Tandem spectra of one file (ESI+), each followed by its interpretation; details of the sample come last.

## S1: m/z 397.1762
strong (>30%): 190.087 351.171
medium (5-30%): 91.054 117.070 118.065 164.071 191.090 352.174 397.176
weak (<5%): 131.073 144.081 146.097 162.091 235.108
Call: Neutral formula C22H24N2O5 ([M+H]+); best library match Benazeprilat, SMILES O=C(O)CN1C(=O)C(NC(CCc2ccccc2)C(=O)O)CCc2ccccc21. tR 3.0 min.
Annotated peaks: m/z 91.054 C7H7+ benzyl/tropylium | m/z 117.070 C9H9+ | m/z 118.065 C8H8N+ | m/z 144.081 C10H10N+ | m/z 146.097 C10H12N+ | m/z 162.091 C10H12NO+ | m/z 164.071 C9H10NO2+ | m/z 190.087 C11H12NO2+ | m/z 235.108 C12H15N2O3+ | m/z 351.171 C21H23N2O3+ | m/z 397.176 precursor

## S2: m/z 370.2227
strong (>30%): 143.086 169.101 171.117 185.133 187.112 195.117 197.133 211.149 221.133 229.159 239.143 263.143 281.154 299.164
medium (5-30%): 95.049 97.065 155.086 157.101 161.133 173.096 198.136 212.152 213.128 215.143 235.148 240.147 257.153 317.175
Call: C19H32NO6+; most likely C19H28O6 as [M+NH4]+. No structure assigned. (p = 0.92). tR 3.1 min.
Annotated peaks: m/z 95.049 C6H7O+ | m/z 97.065 C6H9O+ | m/z 143.086 C11H11+ | m/z 155.086 C12H11+ | m/z 157.101 C12H13+ | m/z 161.133 C12H17+ | m/z 169.101 C13H13+ | m/z 171.117 C13H15+ | m/z 173.096 C12H13O+ | m/z 185.133 C14H17+ | m/z 187.112 C13H15O+ | m/z 195.117 C15H15+ | m/z 197.133 C15H17+ | m/z 211.149 C16H19+ | m/z 221.133 C17H17+ | m/z 229.159 C16H21O+ | m/z 235.148 C18H19+ | m/z 239.143 C17H19O+ | m/z 257.153 C17H21O2+ | m/z 281.154 C19H21O2+ | m/z 299.164 C19H23O3+ | m/z 317.175 C19H25O4+

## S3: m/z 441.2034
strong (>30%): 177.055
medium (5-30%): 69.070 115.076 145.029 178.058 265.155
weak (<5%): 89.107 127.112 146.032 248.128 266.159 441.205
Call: Neutral formula C24H28N2O6 ([M+H]+); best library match Diferuloyl putrescine, SMILES O(C)c1cc(C=CC(=O)NCCCCNC(=O)C=Cc2ccc(O)c(OC)c2)ccc1O. tR 3.4 min.
Annotated peaks: m/z 145.029 C9H5O2+ | m/z 177.055 C10H9O3+ feruloyl acylium | m/z 248.128 C14H18NO3+ | m/z 265.155 C14H21N2O3+ | m/z 441.205 precursor

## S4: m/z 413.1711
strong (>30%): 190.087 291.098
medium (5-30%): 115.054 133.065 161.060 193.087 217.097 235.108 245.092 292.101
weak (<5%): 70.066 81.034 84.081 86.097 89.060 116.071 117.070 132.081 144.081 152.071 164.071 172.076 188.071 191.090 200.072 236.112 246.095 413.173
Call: C22H25N2O6+; most likely C22H24N2O6 as [M+H]+. No structure assigned. (p = 0.95). tR 2.8 min.
Annotated peaks: m/z 86.097 C5H12N+ | m/z 115.054 C9H7+ | m/z 133.065 C9H9O+ | m/z 161.060 C10H9O2+ | m/z 190.087 C11H12NO2+ | m/z 193.087 C11H13O3+ | m/z 217.097 C12H13N2O2+ | m/z 235.108 C12H15N2O3+ | m/z 245.092 C13H13N2O3+ | m/z 291.098 C14H15N2O5+ | m/z 413.173 precursor
Structure candidates for C22H24N2O6 [M+H]+, most likely first: O=C(O)CN1C(=O)C(NC(CC(O)c2ccccc2)C(=O)O)CCc2ccccc21 (in silico) (0.19) | other (0.81)

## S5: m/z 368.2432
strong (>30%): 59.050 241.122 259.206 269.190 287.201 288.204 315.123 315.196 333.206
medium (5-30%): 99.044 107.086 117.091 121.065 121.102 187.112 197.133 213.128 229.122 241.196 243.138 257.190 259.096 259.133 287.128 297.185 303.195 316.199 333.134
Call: C20H34NO5+; most likely C20H30O5 as [M+NH4]+. No structure assigned. (p = 0.97). tR 3.4 min.
Annotated peaks: m/z 59.050 C3H7O+ | m/z 99.044 C5H7O2+ | m/z 107.086 C8H11+ | m/z 117.091 C6H13O2+ | m/z 121.065 C8H9O+ | m/z 121.102 C9H13+ | m/z 187.112 C13H15O+ | m/z 197.133 C15H17+ | m/z 241.196 C18H25+ | m/z 257.190 C18H25O+ | m/z 259.206 C18H27O+ | m/z 269.190 C19H25O+ | m/z 287.201 C19H27O2+ | m/z 297.185 C20H25O2+ | m/z 303.195 C19H27O3+ | m/z 315.196 C20H27O3+ | m/z 333.206 C20H29O4+

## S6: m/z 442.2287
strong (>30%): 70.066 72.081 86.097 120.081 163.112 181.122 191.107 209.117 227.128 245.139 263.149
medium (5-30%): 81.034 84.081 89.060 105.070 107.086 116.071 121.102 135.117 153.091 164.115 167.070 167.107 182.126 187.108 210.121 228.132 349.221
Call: Composition C18H36NO11+; not identified further. (p = 0.99). tR 2.5 min.
Annotated peaks: m/z 81.034 C5H5O+ | m/z 89.060 C4H9O2+ | m/z 105.070 C8H9+ | m/z 107.086 C8H11+ | m/z 121.102 C9H13+ | m/z 135.117 C10H15+ | m/z 153.091 C9H13O2+ | m/z 163.112 C11H15O+ | m/z 167.070 C9H11O3+ | m/z 167.107 C10H15O2+ | m/z 181.122 C11H17O2+ | m/z 191.107 C12H15O2+ | m/z 209.117 C12H17O3+ | m/z 227.128 C12H19O4+ | m/z 245.139 C12H21O5+ | m/z 263.149 C12H23O6+

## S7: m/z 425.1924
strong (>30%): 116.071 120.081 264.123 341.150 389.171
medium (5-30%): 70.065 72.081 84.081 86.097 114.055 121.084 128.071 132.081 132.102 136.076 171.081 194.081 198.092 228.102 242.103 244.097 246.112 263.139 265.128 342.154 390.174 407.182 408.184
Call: C20H29N2O8+; most likely C20H28N2O8 as [M+H]+. No structure assigned. (p = 0.93). tR 2.4 min.
Annotated peaks: m/z 70.065 C4H8N+ | m/z 72.081 C4H10N+ | m/z 84.081 C5H10N+ | m/z 86.097 C5H12N+ | m/z 114.055 C5H8NO2+ | m/z 116.071 C5H10NO2+ | m/z 120.081 C8H10N+ | m/z 128.071 C6H10NO2+ | m/z 132.081 C9H10N+ | m/z 132.102 C6H14NO2+ | m/z 136.076 C8H10NO+ | m/z 171.081 C12H11O+ | m/z 194.081 C10H12NO3+ | m/z 198.092 C13H12NO+ | m/z 228.102 C14H14NO2+ | m/z 242.103 C11H16NO5+ | m/z 244.097 C14H14NO3+ | m/z 246.112 C14H16NO3+ | m/z 263.139 C14H19N2O3+ | m/z 264.123 C14H18NO4+ | m/z 341.150 C19H21N2O4+ | m/z 389.171 C20H25N2O6+ | m/z 407.182 C20H27N2O7+
Structure candidates for C20H28N2O8 [M+H]+, most likely first: O=C(CNC(Cc1ccccc1)C(=O)N1CCCC1C(=O)O)C(O)C(O)C(O)CO (in silico) (0.13) | O=C(O)C1CCCN1C(=O)C(Cc1ccccc1)NCC1(O)OC(CO)C(O)C1O (in silico) (0.04) | other (0.83)

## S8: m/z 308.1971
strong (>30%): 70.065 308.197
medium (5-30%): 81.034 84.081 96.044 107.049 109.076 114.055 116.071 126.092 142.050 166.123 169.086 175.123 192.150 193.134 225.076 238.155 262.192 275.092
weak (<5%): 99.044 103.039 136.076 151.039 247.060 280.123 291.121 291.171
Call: Composition C16H26N3O3+; not identified further. (p = 0.99). tR 2.4 min.
Annotated peaks: m/z 70.065 C4H8N+ | m/z 81.034 C5H5O+ | m/z 84.081 C5H10N+ | m/z 96.044 C5H6NO+ | m/z 99.044 C5H7O2+ | m/z 103.039 C4H7O3+ | m/z 107.049 C7H7O+ | m/z 109.076 C6H9N2+ | m/z 114.055 C5H8NO2+ | m/z 116.071 C5H10NO2+ | m/z 126.092 C7H12NO+ | m/z 136.076 C8H10NO+ | m/z 142.050 C6H8NO3+ | m/z 151.039 C8H7O3+ | m/z 166.123 C10H16NO+ | m/z 169.086 C9H13O3+ | m/z 175.123 C11H15N2+ | m/z 192.150 C11H18N3+ | m/z 193.134 C11H17N2O+ | m/z 238.155 C12H20N3O2+ | m/z 262.192 C15H24N3O+ | m/z 291.171 C16H23N2O3+ | m/z 308.197 precursor

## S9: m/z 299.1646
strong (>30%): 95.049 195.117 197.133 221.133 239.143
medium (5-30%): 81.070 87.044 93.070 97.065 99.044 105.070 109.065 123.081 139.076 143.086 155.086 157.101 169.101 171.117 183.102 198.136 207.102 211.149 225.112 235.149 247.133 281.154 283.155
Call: Composition C19H23O3+; not identified further. (p = 1.00). tR 3.1 min.
Annotated peaks: m/z 81.070 C6H9+ | m/z 87.044 C4H7O2+ | m/z 93.070 C7H9+ | m/z 95.049 C6H7O+ | m/z 97.065 C6H9O+ | m/z 99.044 C5H7O2+ | m/z 105.070 C8H9+ | m/z 109.065 C7H9O+ | m/z 123.081 C8H11O+ | m/z 139.076 C8H11O2+ | m/z 143.086 C11H11+ | m/z 155.086 C12H11+ | m/z 157.101 C12H13+ | m/z 169.101 C13H13+ | m/z 171.117 C13H15+ | m/z 183.102 C10H15O3+ | m/z 195.117 C15H15+ | m/z 197.133 C15H17+ | m/z 207.102 C12H15O3+ | m/z 211.149 C16H19+ | m/z 221.133 C17H17+ | m/z 235.149 C18H19+ | m/z 239.143 C17H19O+ | m/z 247.133 C15H19O3+ | m/z 281.154 C19H21O2+

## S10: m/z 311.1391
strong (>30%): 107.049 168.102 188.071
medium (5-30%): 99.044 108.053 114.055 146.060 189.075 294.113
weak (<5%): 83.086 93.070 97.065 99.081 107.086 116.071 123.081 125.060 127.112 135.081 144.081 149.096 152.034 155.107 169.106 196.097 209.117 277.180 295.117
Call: C18H19N2O3+; most likely C18H18N2O3 as [M+H]+. No structure assigned. (p = 0.92). tR 3.0 min.
Annotated peaks: m/z 93.070 C7H9+ | m/z 99.044 C5H7O2+ | m/z 107.049 C7H7O+ | m/z 107.086 C8H11+ | m/z 114.055 C5H8NO2+ | m/z 116.071 C5H10NO2+ | m/z 123.081 C8H11O+ | m/z 125.060 C7H9O2+ | m/z 144.081 C10H10N+ | m/z 146.060 C9H8NO+ | m/z 168.102 C9H14NO2+ | m/z 188.071 C11H10NO2+ | m/z 294.113 C18H16NO3+
Structure candidates for C18H18N2O3 [M+H]+, most likely first: O=C(O)C(Cc1c[nH]c2ccccc12)NCc1ccc(O)cc1 (0.25) | other (0.75)

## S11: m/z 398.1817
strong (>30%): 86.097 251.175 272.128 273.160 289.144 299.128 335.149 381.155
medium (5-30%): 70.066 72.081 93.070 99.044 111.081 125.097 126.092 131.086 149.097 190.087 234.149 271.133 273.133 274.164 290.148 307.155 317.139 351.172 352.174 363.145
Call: Composition C19H28NO8+; not identified further. (p = 0.97). tR 3.3 min.
Annotated peaks: m/z 93.070 C7H9+ | m/z 99.044 C5H7O2+ | m/z 111.081 C7H11O+ | m/z 125.097 C8H13O+ | m/z 131.086 C10H11+ | m/z 149.097 C10H13O+ | m/z 190.087 C11H12NO2+ | m/z 234.149 C14H20NO2+ | m/z 271.133 C17H19O3+ | m/z 272.128 C16H18NO3+ | m/z 289.144 C17H21O4+ | m/z 299.128 C18H19O4+ | m/z 307.155 C17H23O5+ | m/z 317.139 C18H21O5+ | m/z 335.149 C18H23O6+ | m/z 363.145 C19H23O7+ | m/z 381.155 C19H25O8+

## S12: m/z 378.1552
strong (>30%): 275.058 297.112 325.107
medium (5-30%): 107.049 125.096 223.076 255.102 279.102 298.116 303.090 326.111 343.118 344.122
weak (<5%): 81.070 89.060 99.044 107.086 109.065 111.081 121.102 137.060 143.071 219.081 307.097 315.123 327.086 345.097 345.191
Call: C19H24NO7+; most likely C19H20O7 as [M+NH4]+. No structure assigned. (p = 0.98). tR 3.3 min.
Annotated peaks: m/z 81.070 C6H9+ | m/z 99.044 C5H7O2+ | m/z 107.049 C7H7O+ | m/z 107.086 C8H11+ | m/z 109.065 C7H9O+ | m/z 121.102 C9H13+ | m/z 125.096 C8H13O+ | m/z 143.071 C7H11O3+ | m/z 219.081 C16H11O+ | m/z 255.102 C16H15O3+ | m/z 279.102 C18H15O3+ | m/z 297.112 C18H17O4+ | m/z 315.123 C18H19O5+ | m/z 325.107 C19H17O5+ | m/z 343.118 C19H19O6+

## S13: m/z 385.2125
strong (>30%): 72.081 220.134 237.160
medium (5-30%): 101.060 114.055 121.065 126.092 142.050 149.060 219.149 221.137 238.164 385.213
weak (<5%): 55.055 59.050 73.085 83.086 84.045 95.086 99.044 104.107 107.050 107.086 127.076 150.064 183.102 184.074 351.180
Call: Composition C22H29N2O4+; not identified further. (p = 0.99). tR 3.4 min.
Annotated peaks: m/z 72.081 C4H10N+ | m/z 101.060 C5H9O2+ | m/z 114.055 C5H8NO2+ | m/z 121.065 C8H9O+ | m/z 126.092 C7H12NO+ | m/z 142.050 C6H8NO3+ | m/z 149.060 C9H9O2+ | m/z 219.149 C13H19N2O+ | m/z 220.134 C13H18NO2+ | m/z 237.160 C13H21N2O2+ | m/z 385.213 precursor

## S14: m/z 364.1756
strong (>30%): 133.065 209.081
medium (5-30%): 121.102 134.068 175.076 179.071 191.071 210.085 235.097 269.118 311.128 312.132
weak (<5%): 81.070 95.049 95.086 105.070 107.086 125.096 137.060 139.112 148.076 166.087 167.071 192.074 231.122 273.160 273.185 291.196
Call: C19H26NO6+; most likely C19H22O6 as [M+NH4]+. No structure assigned. (p = 0.97). tR 3.3 min.
Annotated peaks: m/z 81.070 C6H9+ | m/z 121.102 C9H13+ | m/z 125.096 C8H13O+ | m/z 133.065 C9H9O+ | m/z 137.060 C8H9O2+ | m/z 166.087 C9H12NO2+ | m/z 175.076 C11H11O2+ | m/z 179.071 C10H11O3+ | m/z 191.071 C11H11O3+ | m/z 209.081 C11H13O4+ | m/z 235.097 C13H15O4+ | m/z 269.118 C17H17O3+ | m/z 311.128 C19H19O4+

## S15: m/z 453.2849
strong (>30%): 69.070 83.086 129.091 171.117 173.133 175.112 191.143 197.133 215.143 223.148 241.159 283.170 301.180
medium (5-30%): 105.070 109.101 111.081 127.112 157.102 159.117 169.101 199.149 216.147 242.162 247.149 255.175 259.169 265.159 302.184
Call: C25H41O7+; most likely C25H40O7 as [M+H]+. No structure assigned. (p = 0.96). tR 3.5 min.
Annotated peaks: m/z 69.070 C5H9+ | m/z 83.086 C6H11+ | m/z 105.070 C8H9+ | m/z 109.101 C8H13+ | m/z 111.081 C7H11O+ | m/z 127.112 C8H15O+ | m/z 129.091 C7H13O2+ | m/z 157.102 C12H13+ | m/z 159.117 C12H15+ | m/z 169.101 C13H13+ | m/z 171.117 C13H15+ | m/z 173.133 C13H17+ | m/z 175.112 C12H15O+ | m/z 191.143 C13H19O+ | m/z 197.133 C15H17+ | m/z 199.149 C15H19+ | m/z 215.143 C15H19O+ | m/z 223.148 C17H19+ | m/z 241.159 C17H21O+ | m/z 247.149 C19H19+ | m/z 259.169 C17H23O2+
Structure candidates for C25H40O7 [M+H]+, most likely first: CCC(C)(C)C(=O)OC1CC(C)C(O)C2=CC(O)C(C)C(CCC3CC(O)CC(=O)O3)C21 (0.09) | CCC(C)(C)C(=O)OC1CC(CO)C=C2C=CC(C)C(CCC(O)CC(O)CC(=O)O)C21 (0.07) | other (0.84)

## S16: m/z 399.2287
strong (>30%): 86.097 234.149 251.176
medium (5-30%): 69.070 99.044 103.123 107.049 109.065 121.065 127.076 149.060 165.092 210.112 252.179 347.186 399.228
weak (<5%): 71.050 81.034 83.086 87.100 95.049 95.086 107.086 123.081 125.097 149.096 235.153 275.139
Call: C23H31N2O4+; most likely C23H30N2O4 as [M+H]+. No structure assigned. (p = 0.95). tR 3.4 min.
Annotated peaks: m/z 69.070 C5H9+ | m/z 71.050 C4H7O+ | m/z 81.034 C5H5O+ | m/z 83.086 C6H11+ | m/z 86.097 C5H12N+ | m/z 95.049 C6H7O+ | m/z 99.044 C5H7O2+ | m/z 103.123 C5H15N2+ | m/z 107.049 C7H7O+ | m/z 107.086 C8H11+ | m/z 109.065 C7H9O+ | m/z 121.065 C8H9O+ | m/z 123.081 C8H11O+ | m/z 125.097 C8H13O+ | m/z 127.076 C7H11O2+ | m/z 149.060 C9H9O2+ | m/z 165.092 C10H13O2+ | m/z 210.112 C11H16NO3+ | m/z 234.149 C14H20NO2+ | m/z 251.176 C14H23N2O2+ | m/z 399.228 precursor

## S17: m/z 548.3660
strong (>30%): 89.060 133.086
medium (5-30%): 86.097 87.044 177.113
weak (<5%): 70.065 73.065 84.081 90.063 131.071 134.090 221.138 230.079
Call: C24H54NO12+; most likely C24H50O12 as [M+NH4]+. No structure assigned. (p = 0.93). tR 2.7 min.
Annotated peaks: m/z 87.044 C4H7O2+ | m/z 89.060 C4H9O2+ | m/z 131.071 C6H11O3+ | m/z 133.086 C6H13O3+ | m/z 177.113 C8H17O4+
Structure candidates for C24H50O12 [M+NH4]+, most likely first: CCOCCOCCOCCOCCOCCOCCOCCOCCOCCOCCOCCO (in silico) (0.13) | other (0.87)

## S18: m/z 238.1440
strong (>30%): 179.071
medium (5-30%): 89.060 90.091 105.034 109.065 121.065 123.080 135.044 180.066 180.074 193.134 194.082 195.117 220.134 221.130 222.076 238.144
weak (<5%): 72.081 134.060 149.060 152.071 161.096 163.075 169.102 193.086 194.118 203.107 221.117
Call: Composition C13H20NO3+; not identified further. (p = 0.97). tR 2.4 min.
Annotated peaks: m/z 105.034 C7H5O+ | m/z 109.065 C7H9O+ | m/z 121.065 C8H9O+ | m/z 123.080 C8H11O+ | m/z 135.044 C8H7O2+ | m/z 149.060 C9H9O2+ | m/z 152.071 C8H10NO2+ | m/z 161.096 C11H13O+ | m/z 163.075 C10H11O2+ | m/z 179.071 C10H11O3+ | m/z 180.066 C9H10NO3+ | m/z 194.082 C10H12NO3+ | m/z 194.118 C11H16NO2+ | m/z 203.107 C13H15O2+ | m/z 220.134 C13H18NO2+ | m/z 221.117 C13H17O3+ | m/z 238.144 precursor

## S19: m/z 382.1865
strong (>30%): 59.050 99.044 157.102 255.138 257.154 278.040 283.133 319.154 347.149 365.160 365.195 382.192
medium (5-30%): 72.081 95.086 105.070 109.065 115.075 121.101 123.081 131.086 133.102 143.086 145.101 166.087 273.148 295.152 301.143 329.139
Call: C19H28NO7+; most likely C19H24O7 as [M+NH4]+. No structure assigned. (p = 0.99). tR 3.5 min.
Annotated peaks: m/z 59.050 C3H7O+ | m/z 95.086 C7H11+ | m/z 99.044 C5H7O2+ | m/z 105.070 C8H9+ | m/z 109.065 C7H9O+ | m/z 115.075 C6H11O2+ | m/z 121.101 C9H13+ | m/z 123.081 C8H11O+ | m/z 131.086 C10H11+ | m/z 133.102 C10H13+ | m/z 143.086 C11H11+ | m/z 145.101 C11H13+ | m/z 157.102 C12H13+ | m/z 166.087 C9H12NO2+ | m/z 255.138 C17H19O2+ | m/z 257.154 C17H21O2+ | m/z 273.148 C17H21O3+ | m/z 283.133 C18H19O3+ | m/z 301.143 C18H21O4+ | m/z 319.154 C18H23O5+ | m/z 329.139 C19H21O5+ | m/z 347.149 C19H23O6+ | m/z 365.160 C19H25O7+
Structure candidates for C19H24O7 [M+NH4]+, most likely first: Neoabyssomicin A2, CC1CCC(=O)C2C(=O)OC34CC(C)C(C)(OC3=O)C(O)C4C2CC1=O (0.07) | Gibberellin A79, C=C1CC23CC1CCC2C12OC(=O)C(C)(C(O)C(O)C1O)C2C3C(=O)O (0.04) | other (0.89)

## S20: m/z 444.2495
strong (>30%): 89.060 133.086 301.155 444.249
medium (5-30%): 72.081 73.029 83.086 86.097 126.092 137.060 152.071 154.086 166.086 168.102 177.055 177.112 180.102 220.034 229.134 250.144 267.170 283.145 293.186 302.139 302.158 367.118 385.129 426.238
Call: Composition C24H34N3O5+; not identified further. (p = 0.93). tR 3.1 min.
Annotated peaks: m/z 72.081 C4H10N+ | m/z 73.029 C3H5O2+ | m/z 83.086 C6H11+ | m/z 86.097 C5H12N+ | m/z 126.092 C7H12NO+ | m/z 137.060 C8H9O2+ | m/z 152.071 C8H10NO2+ | m/z 154.086 C8H12NO2+ | m/z 166.086 C9H12NO2+ | m/z 168.102 C9H14NO2+ | m/z 177.055 C10H9O3+ | m/z 180.102 C10H14NO2+ | m/z 229.134 C14H17N2O+ | m/z 250.144 C14H20NO3+ | m/z 267.170 C14H23N2O3+ | m/z 283.145 C17H19N2O2+ | m/z 293.186 C16H25N2O3+ | m/z 301.155 C17H21N2O3+ | m/z 302.139 C17H20NO4+ | m/z 426.238 C24H32N3O4+ | m/z 444.249 precursor

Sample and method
Organism or sample type: Homo sapiens
Instrument: Q Exactive
Study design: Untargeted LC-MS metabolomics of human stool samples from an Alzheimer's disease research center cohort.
Material: stool
Dataset: U19 Stanford ADRC Samples
Accession: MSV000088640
